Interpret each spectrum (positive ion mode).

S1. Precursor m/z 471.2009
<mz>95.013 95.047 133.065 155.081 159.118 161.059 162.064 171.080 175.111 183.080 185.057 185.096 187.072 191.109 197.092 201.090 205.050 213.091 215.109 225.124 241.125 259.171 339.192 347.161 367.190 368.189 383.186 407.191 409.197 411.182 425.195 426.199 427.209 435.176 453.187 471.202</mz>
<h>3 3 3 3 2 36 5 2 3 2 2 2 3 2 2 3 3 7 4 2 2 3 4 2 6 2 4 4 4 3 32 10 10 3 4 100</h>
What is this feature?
C26H30O8, [M+H]+: Limonin or an isomer (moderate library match). CC1(C)OC2CC(=O)OCC23C1CC(=O)C1(C)C3CCC2(C)C(c3ccoc3)OC(=O)C3OC321. RT 291 s.

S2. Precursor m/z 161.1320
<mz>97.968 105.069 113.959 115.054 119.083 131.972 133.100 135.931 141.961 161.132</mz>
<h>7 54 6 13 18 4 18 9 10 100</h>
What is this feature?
Fragments: 133.100 C10H13+, 105.069 C8H9+. Ion formula C12H17+; adduct and structure open. RT 304 s.

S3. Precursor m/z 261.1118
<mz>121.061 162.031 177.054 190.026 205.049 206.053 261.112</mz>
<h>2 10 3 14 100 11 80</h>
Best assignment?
Ion C15H17O4+, likely [M+H]+ of C15H16O4; structure open. Class: Coumarins and derivatives. RT 307 s.

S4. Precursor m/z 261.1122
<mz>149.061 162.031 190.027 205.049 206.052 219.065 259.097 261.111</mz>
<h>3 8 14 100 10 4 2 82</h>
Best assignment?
Ion formula C15H17O4+; adduct and structure open. Class: Coumarins and derivatives. RT 308 s.

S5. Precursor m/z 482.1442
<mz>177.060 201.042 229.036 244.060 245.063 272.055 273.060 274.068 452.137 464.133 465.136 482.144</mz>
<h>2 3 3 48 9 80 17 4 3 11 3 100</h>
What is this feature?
Ion C25H24NO9+, likely [M+H]+ of C25H23NO9; structure open. RT 313 s.

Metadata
Organism or sample type: Citrus sinensis
MS platform: maXis 4G
Preparation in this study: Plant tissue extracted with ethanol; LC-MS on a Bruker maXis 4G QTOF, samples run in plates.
Health: Survivor
Hlb disease rating: 1.5
Material: Roots
Genotype: rootstock: Sour Orange
Strain: Parson Brown
Data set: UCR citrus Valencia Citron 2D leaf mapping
